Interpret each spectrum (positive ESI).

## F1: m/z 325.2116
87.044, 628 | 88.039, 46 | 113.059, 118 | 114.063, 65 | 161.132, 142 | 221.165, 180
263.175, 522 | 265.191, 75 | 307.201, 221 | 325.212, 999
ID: Likely formula C17H28N2O4 ([M+H]+, ion C17H29N2O4+). (p = 0.79). tR 2.6 min.
Peaks:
- 325.212: C17H29N2O4+ precursor
- 307.201: C17H27N2O3+ (H2O lost)
- 265.191: C15H25N2O2+ (C2H4O2 lost)
- 263.175: C15H23N2O2+ (C2H6O2 lost)
- 221.165: C13H21N2O+
- 161.132: C12H17+
- 113.059: C6H9O2+
- 88.039: C3H6NO2+
- 87.044: C4H7O2+

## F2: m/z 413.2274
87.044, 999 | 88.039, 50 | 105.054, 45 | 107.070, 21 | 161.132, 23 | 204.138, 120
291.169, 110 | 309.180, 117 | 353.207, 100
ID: Likely formula C20H32N2O7 ([M+H]+, ion C20H33N2O7+). Class: Carboxylic acids and derivatives. (p = 0.95). tR 3.4 min.
Peaks:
- 353.207: C18H29N2O5+ (C2H4O2 lost)
- 309.180: C16H25N2O4+
- 291.169: C16H23N2O3+
- 204.138: C13H18NO+
- 105.054: C4H9O3+
- 88.039: C3H6NO2+
- 87.044: C4H7O2+

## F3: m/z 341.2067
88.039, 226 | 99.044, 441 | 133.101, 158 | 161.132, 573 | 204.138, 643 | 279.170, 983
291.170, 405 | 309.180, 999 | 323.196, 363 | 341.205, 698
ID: Likely formula C17H28N2O5 ([M+H]+, ion C17H29N2O5+). (p = 0.84). tR 3.3 min.
Peaks:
- 341.205: C17H29N2O5+ precursor
- 323.196: C17H27N2O4+ (H2O lost)
- 309.180: C16H25N2O4+ (CH4O lost)
- 291.170: C16H23N2O3+ (CH6O2 lost)
- 279.170: C15H23N2O3+ (C2H6O2 lost)
- 204.138: C13H18NO+
- 161.132: C12H17+
- 133.101: C10H13+
- 99.044: C5H7O2+
- 88.039: C3H6NO2+

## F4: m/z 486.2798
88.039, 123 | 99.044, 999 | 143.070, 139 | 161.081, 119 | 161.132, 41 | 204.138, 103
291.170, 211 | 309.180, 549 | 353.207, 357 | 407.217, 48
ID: Likely formula C23H36N2O8 ([M+NH4]+, ion C23H40N3O8+). Class: Carboxylic acids and derivatives. (p = 0.96). tR 3.5 min.
Peaks:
- 407.217: C21H31N2O6+ (C2H9NO2 lost)
- 353.207: C18H29N2O5+
- 309.180: C16H25N2O4+
- 291.170: C16H23N2O3+
- 204.138: C13H18NO+
- 161.132: C12H17+
- 161.081: C7H13O4+
- 143.070: C7H11O3+
- 99.044: C5H7O2+
- 88.039: C3H6NO2+

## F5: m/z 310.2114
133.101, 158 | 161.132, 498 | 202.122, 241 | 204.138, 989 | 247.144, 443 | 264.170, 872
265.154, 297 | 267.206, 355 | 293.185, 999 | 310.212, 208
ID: Likely formula C16H27N3O3 ([M+H]+, ion C16H28N3O3+). (p = 0.87). tR 3.3 min.
Peaks:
- 310.212: C16H28N3O3+ precursor
- 293.185: C16H25N2O3+ (NH3 lost)
- 267.206: C15H27N2O2+ (HNCO lost)
- 265.154: C14H21N2O3+ (C2H7N lost)
- 264.170: C14H22N3O2+ (C2H6O lost)
- 247.144: C14H19N2O2+ (C2H9NO lost)
- 204.138: C13H18NO+
- 202.122: C13H16NO+
- 161.132: C12H17+
- 133.101: C10H13+

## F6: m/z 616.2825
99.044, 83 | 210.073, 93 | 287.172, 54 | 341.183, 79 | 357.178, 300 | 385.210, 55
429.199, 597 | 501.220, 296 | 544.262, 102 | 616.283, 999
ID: Likely formula C29H43N3O10 ([M+Na]+, ion C29H43N3NaO10+). Class: Carboxylic acids and derivatives. (p = 0.98). tR 3.4 min.
Peaks:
- 616.283: C29H43N3NaO10+ precursor
- 429.199: C21H30N2NaO6+
- 385.210: C20H30N2NaO4+
- 357.178: C18H26N2NaO4+
- 341.183: C18H26N2NaO3+
- 287.172: C15H24N2NaO2+
- 210.073: C8H13NNaO4+
- 99.044: C5H7O2+

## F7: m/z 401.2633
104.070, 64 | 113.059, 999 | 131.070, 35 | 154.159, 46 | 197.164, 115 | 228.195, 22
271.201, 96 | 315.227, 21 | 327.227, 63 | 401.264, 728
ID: Likely formula C20H36N2O6 ([M+H]+, ion C20H37N2O6+). (p = 0.98). tR 3.0 min.
Peaks:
- 401.264: C20H37N2O6+ precursor
- 327.227: C17H31N2O4+ (C3H6O2 lost)
- 271.201: C14H27N2O3+
- 197.164: C11H21N2O+
- 154.159: C10H20N+
- 113.059: C6H9O2+
- 104.070: C4H10NO2+

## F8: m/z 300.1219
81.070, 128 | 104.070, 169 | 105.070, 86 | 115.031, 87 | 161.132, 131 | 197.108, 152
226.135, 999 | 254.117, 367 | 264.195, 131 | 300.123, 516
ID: Best ion formula, uncertain: C17H18NO4+. (p = 0.74). tR 3.2 min.
Peaks:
- 300.123: C17H18NO4+ precursor
- 254.117: C16H16NO2+ (CH2O2 lost)
- 226.135: C16H18O+•
- 105.070: C8H9+
- 104.070: C4H10NO2+
- 81.070: C6H9+
Possible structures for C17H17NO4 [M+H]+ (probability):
- N-(phenoxyacetyl)phenylalanine, O=C(COc1ccccc1)NC(Cc1ccccc1)C(=O)O, p=0.09
- O=C(O)C(Cc1ccccc1)N1C(=O)C2CC=CCC2C1=O, p=0.03
- something else, p=0.88

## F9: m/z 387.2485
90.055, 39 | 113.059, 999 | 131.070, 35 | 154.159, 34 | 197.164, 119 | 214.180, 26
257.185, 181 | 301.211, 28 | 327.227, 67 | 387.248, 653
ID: Likely formula C19H34N2O6 ([M+H]+, ion C19H35N2O6+). Class: Carboxylic acids and derivatives. (p = 0.97). tR 2.8 min.
Peaks:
- 387.248: C19H35N2O6+ precursor
- 327.227: C17H31N2O4+ (C2H4O2 lost)
- 257.185: C13H25N2O3+
- 197.164: C11H21N2O+
- 113.059: C6H9O2+

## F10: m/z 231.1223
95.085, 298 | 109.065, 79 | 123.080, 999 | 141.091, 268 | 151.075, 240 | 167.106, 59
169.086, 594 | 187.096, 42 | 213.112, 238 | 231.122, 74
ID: Likely formula C11H18O5 ([M+H]+, ion C11H19O5+). (p = 0.84). tR 2.7 min.
Peaks:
- 231.122: C11H19O5+ precursor
- 213.112: C11H17O4+ (H2O lost)
- 187.096: C9H15O4+ (C2H4O lost)
- 169.086: C9H13O3+ (C2H6O2 lost)
- 167.106: C10H15O2+ (CH2O2 + H2O lost)
- 151.075: C9H11O2+ (C2H8O3 lost)
- 141.091: C8H13O2+ (C3H6O3 lost)
- 123.080: C8H11O+
- 109.065: C7H9O+
- 95.085: C7H11+

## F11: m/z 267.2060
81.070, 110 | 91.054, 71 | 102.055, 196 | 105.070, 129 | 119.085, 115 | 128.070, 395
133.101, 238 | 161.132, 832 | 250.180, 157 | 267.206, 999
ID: Ion formula C15H27N2O2+; adduct and structure open. (p = 0.99). tR 2.6 min.
Peaks:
- 267.206: C15H27N2O2+ precursor
- 250.180: C15H24NO2+ (NH3 lost)
- 161.132: C12H17+
- 133.101: C10H13+
- 128.070: C6H10NO2+
- 119.085: C9H11+
- 105.070: C8H9+
- 102.055: C4H8NO2+
- 91.054: C7H7+
- 81.070: C6H9+

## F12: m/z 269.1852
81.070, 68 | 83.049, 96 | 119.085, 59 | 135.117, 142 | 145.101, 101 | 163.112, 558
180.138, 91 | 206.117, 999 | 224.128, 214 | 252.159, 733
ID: Ion formula C14H25N2O3+; adduct and structure open. (p = 0.96). tR 3.3 min.
Peaks:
- 252.159: C14H22NO3+ (NH3 lost)
- 224.128: C12H18NO3+ (C2H7N lost)
- 206.117: C12H16NO2+ (C2H9NO lost)
- 180.138: C11H18NO+ (C3H7NO2 lost)
- 163.112: C11H15O+
- 145.101: C11H13+
- 135.117: C10H15+
- 119.085: C9H11+
- 83.049: C5H7O+
- 81.070: C6H9+

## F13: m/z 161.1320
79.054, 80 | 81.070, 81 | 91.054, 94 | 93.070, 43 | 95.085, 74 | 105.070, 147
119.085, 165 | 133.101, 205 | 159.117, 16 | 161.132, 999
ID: Ion formula C12H17+; adduct and structure open. (p = 0.99). tR 3.0 min.
Peaks:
- 161.132: C12H17+ precursor
- 133.101: C10H13+ (C2H4 lost)
- 119.085: C9H11+ (C3H6 lost)
- 105.070: C8H9+ (C4H8 lost)
- 95.085: C7H11+ (C5H6 lost)
- 93.070: C7H9+ (C5H8 lost)
- 91.054: C7H7+ (C5H10 lost)
- 81.070: C6H9+ (C6H8 lost)
- 79.054: C6H7+ (C6H10 lost)

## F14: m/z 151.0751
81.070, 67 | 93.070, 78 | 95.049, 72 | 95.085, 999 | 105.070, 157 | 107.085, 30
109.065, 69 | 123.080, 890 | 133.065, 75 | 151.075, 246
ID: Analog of 4-Methylcatechol (Cc1ccc(O)c(O)c1); mass difference +26.0157, +C2H2. (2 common, 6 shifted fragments) Likely C9H10O2, observed as [M+H]+. Suggests C2H2 more (two carbons and a double bond). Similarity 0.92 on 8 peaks. tR 2.8 min.
Peaks:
- 151.075: C9H11O2+ precursor
- 133.065: C9H9O+ (H2O lost)
- 123.080: C8H11O+ (CO lost)
- 109.065: C7H9O+ (C2H2O lost)
- 107.085: C8H11+ (CO2 lost)
- 105.070: C8H9+ (CH2O2 lost)
- 95.085: C7H11+ (C2O2 lost)
- 95.049: C6H7O+ (C3H4O lost)
- 93.070: C7H9+ (C2H2O2 lost)
- 81.070: C6H9+ (C3H2O2 lost)

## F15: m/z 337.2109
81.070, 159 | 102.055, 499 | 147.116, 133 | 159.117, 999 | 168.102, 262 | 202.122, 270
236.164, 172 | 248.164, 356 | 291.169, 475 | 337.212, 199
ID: Likely formula C18H28N2O4 ([M+H]+, ion C18H29N2O4+). (p = 0.84). tR 3.0 min.
Peaks:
- 337.212: C18H29N2O4+ precursor
- 291.169: C16H23N2O3+ (C2H6O lost)
- 248.164: C15H22NO2+ (C3H7NO2 lost)
- 236.164: C14H22NO2+
- 202.122: C13H16NO+
- 168.102: C9H14NO2+
- 159.117: C12H15+
- 147.116: C11H15+
- 102.055: C4H8NO2+
- 81.070: C6H9+

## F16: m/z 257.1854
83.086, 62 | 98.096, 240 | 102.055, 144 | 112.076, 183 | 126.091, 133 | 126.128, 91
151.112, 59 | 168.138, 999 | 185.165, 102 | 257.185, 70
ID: Ion formula C13H25N2O3+; adduct and structure open. (p = 0.97). tR 3.3 min.
Peaks:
- 257.185: C13H25N2O3+ precursor
- 185.165: C10H21N2O+ (C3H4O2 lost)
- 168.138: C10H18NO+ (C3H7NO2 lost)
- 151.112: C10H15O+
- 126.128: C8H16N+
- 126.091: C7H12NO+
- 112.076: C6H10NO+
- 102.055: C4H8NO2+
- 98.096: C6H12N+
- 83.086: C6H11+

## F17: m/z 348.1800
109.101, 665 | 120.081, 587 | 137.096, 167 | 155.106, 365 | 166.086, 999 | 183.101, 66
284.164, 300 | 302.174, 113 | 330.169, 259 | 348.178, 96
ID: Likely formula C19H25NO5 ([M+H]+, ion C19H26NO5+). Class: Carboxylic acids and derivatives. (p = 0.99). tR 3.0 min.
Peaks:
- 348.178: C19H26NO5+ precursor
- 330.169: C19H24NO4+ (H2O lost)
- 302.174: C18H24NO3+ (CH2O2 lost)
- 284.164: C18H22NO2+ (CH2O2 + H2O lost)
- 183.101: C10H15O3+
- 166.086: C9H12NO2+
- 155.106: C9H15O2+
- 137.096: C9H13O+
- 120.081: C8H10N+
- 109.101: C8H13+
Possible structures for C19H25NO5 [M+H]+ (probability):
- CC(C(=O)O)C1CCC(C(=O)NC(Cc2ccccc2)C(=O)O)CC1, p=0.18
- CC1(C(=O)O)CCC(C(=O)NC(Cc2ccccc2)C(=O)O)C1(C)C (in silico), p=0.08
- CC1(C(=O)NC(Cc2ccccc2)C(=O)O)CCC(C(=O)O)C1(C)C (in silico), p=0.03
- something else, p=0.71

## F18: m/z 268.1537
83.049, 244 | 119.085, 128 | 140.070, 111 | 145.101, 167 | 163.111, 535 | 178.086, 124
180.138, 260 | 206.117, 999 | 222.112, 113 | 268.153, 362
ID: Ion formula C14H22NO4+; adduct and structure open. (p = 1.00). tR 2.5 min.
Peaks:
- 268.153: C14H22NO4+ precursor
- 222.112: C12H16NO3+ (C2H6O lost)
- 206.117: C12H16NO2+ (C2H6O2 lost)
- 180.138: C11H18NO+ (C3H4O3 lost)
- 178.086: C10H12NO2+ (C4H10O2 lost)
- 163.111: C11H15O+
- 145.101: C11H13+
- 140.070: C7H10NO2+
- 119.085: C9H11+
- 83.049: C5H7O+

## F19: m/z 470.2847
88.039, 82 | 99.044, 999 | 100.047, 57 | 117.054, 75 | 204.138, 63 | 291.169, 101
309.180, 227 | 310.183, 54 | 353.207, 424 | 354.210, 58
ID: Likely formula C23H36N2O7 ([M+NH4]+, ion C23H40N3O7+). Class: Carboxylic acids and derivatives. (p = 0.96). tR 3.5 min.
Peaks:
- 353.207: C18H29N2O5+
- 309.180: C16H25N2O4+
- 291.169: C16H23N2O3+
- 204.138: C13H18NO+
- 117.054: C5H9O3+
- 99.044: C5H7O2+
- 88.039: C3H6NO2+

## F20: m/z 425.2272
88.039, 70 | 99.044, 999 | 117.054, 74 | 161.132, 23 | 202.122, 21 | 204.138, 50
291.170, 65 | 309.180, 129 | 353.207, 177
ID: Ion formula C21H33N2O7+; adduct and structure open. Another ion of the same compound would help confirm this. (p = 0.94). tR 3.5 min.
Peaks:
- 353.207: C18H29N2O5+ (C3H4O2 lost)
- 309.180: C16H25N2O4+
- 291.170: C16H23N2O3+
- 204.138: C13H18NO+
- 117.054: C5H9O3+
- 99.044: C5H7O2+
- 88.039: C3H6NO2+

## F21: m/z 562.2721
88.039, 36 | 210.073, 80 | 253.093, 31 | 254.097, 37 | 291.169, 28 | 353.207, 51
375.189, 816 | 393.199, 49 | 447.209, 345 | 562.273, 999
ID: Likely formula C26H41N3O9 ([M+Na]+, ion C26H41N3NaO9+). (p = 0.96). tR 2.8 min.
Peaks:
- 562.273: C26H41N3NaO9+ precursor
- 447.209: C21H32N2NaO7+
- 393.199: C18H30N2NaO6+
- 375.189: C18H28N2NaO5+
- 210.073: C8H13NNaO4+
- 88.039: C3H6NO2+

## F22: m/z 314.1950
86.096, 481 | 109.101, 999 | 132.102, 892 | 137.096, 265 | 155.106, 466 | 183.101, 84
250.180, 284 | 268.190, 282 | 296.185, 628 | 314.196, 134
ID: Likely formula C16H27NO5 ([M+H]+, ion C16H28NO5+). (p = 0.99). tR 3.2 min.
Peaks:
- 314.196: C16H28NO5+ precursor
- 296.185: C16H26NO4+ (H2O lost)
- 268.190: C15H26NO3+ (CH2O2 lost)
- 250.180: C15H24NO2+ (CH2O2 + H2O lost)
- 183.101: C10H15O3+
- 155.106: C9H15O2+
- 137.096: C9H13O+
- 132.102: C6H14NO2+
- 109.101: C8H13+
- 86.096: C5H12N+

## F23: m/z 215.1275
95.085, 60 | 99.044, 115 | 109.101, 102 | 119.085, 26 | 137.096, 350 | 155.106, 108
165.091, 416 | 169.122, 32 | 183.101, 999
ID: Likely formula C11H18O4 ([M+H]+, ion C11H19O4+). (p = 0.93). tR 3.1 min.
Peaks:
- 183.101: C10H15O3+ (CH4O lost)
- 165.091: C10H13O2+ (CH6O2 lost)
- 155.106: C9H15O2+ (C2H4O2 lost)
- 137.096: C9H13O+ (C2H6O3 lost)
- 109.101: C8H13+
- 99.044: C5H7O2+
- 95.085: C7H11+

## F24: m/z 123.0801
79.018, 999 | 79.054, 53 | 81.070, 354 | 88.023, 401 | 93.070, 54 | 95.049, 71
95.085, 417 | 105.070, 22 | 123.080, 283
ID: Ion formula C8H11O+; adduct and structure open. (p = 1.00). tR 2.8 min.
Peaks:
- 123.080: C8H11O+ precursor
- 95.085: C7H11+ (CO lost)
- 95.049: C6H7O+ (C2H4 lost)
- 93.070: C7H9+ (CH2O lost)
- 81.070: C6H9+ (C2H2O lost)
- 79.054: C6H7+ (C2H4O lost)
- 79.018: C5H3O+ (C3H8 lost)

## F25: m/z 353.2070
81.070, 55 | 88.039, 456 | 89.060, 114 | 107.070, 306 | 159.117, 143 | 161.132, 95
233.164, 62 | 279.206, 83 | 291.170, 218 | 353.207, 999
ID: Ion formula C18H29N2O5+; adduct and structure open. (p = 0.99). tR 2.9 min.
Peaks:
- 353.207: C18H29N2O5+ precursor
- 291.170: C16H23N2O3+ (C2H6O2 lost)
- 279.206: C16H27N2O2+ (C2H2O3 lost)
- 233.164: C14H21N2O+
- 161.132: C12H17+
- 159.117: C12H15+
- 107.070: C4H11O3+
- 88.039: C3H6NO2+
- 81.070: C6H9+

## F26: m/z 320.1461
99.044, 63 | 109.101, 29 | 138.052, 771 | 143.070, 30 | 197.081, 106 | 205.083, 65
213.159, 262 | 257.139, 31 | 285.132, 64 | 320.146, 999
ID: Likely formula C15H23NO5 ([M+Na]+, ion C15H23NNaO5+). Class: Carboxylic acids and derivatives. (p = 0.98). tR 2.5 min.
Peaks:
- 320.146: C15H23NNaO5+ precursor
- 257.139: C13H21O5+ (C2H2NNa lost)
- 205.083: C10H14NaO3+
- 197.081: C10H13O4+
- 138.052: C5H9NNaO2+
- 99.044: C5H7O2+

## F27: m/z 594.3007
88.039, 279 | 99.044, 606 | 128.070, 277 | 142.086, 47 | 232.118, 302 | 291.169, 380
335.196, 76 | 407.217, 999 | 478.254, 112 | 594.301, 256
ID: Likely formula C29H43N3O10 ([M+H]+, ion C29H44N3O10+). Class: Carboxylic acids and derivatives. Another ion of the same compound would help confirm this. (p = 0.91). tR 3.4 min.
Peaks:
- 594.301: C29H44N3O10+ precursor
- 478.254: C24H36N3O7+
- 407.217: C21H31N2O6+
- 335.196: C18H27N2O4+
- 291.169: C16H23N2O3+
- 232.118: C10H18NO5+
- 142.086: C7H12NO2+
- 128.070: C6H10NO2+
- 99.044: C5H7O2+
- 88.039: C3H6NO2+

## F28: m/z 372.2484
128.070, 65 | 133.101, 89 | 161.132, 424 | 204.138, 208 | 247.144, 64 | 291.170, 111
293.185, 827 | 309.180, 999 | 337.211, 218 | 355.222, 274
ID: Best ion formula, uncertain: C18H34N3O5+. (p = 0.84). tR 3.4 min.
Peaks:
- 355.222: C18H31N2O5+ (NH3 lost)
- 337.211: C18H29N2O4+ (H2O + NH3 lost)
- 309.180: C16H25N2O4+ (C2H9NO lost)
- 293.185: C16H25N2O3+ (C2H9NO2 lost)
- 291.170: C16H23N2O3+ (C2H11NO2 lost)
- 204.138: C13H18NO+
- 161.132: C12H17+
- 133.101: C10H13+
- 128.070: C6H10NO2+

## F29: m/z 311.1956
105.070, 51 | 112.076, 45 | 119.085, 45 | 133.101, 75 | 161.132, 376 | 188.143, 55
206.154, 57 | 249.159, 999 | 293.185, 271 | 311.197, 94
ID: Likely formula C16H26N2O4 ([M+H]+, ion C16H27N2O4+). (p = 0.92). tR 2.8 min.
Peaks:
- 311.197: C16H27N2O4+ precursor
- 293.185: C16H25N2O3+ (H2O lost)
- 249.159: C14H21N2O2+ (C2H6O2 lost)
- 206.154: C13H20NO+
- 188.143: C13H18N+
- 161.132: C12H17+
- 133.101: C10H13+
- 119.085: C9H11+
- 112.076: C6H10NO+
- 105.070: C8H9+

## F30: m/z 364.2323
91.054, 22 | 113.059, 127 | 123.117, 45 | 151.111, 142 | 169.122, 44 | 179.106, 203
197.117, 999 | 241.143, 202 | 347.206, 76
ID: Best ion formula, uncertain: C17H34NO7+. (p = 0.51). tR 3.0 min.
Peaks:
- 347.206: C17H31O7+ (NH3 lost)
- 197.117: C11H17O3+
- 179.106: C11H15O2+
- 169.122: C10H17O2+
- 151.111: C10H15O+
- 123.117: C9H15+
- 113.059: C6H9O2+

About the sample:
Organism or sample type: Homo sapiens
MS platform: Q Exactive
Study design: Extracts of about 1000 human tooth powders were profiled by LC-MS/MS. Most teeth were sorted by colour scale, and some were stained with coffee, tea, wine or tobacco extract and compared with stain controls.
Run details: clinical group: no disease reported; method: C18 reverse phase, ESI positive, Q Exactive; material: tooth powder; extract: methanol-water (1:1)
Dataset: phase2 1000 teeth
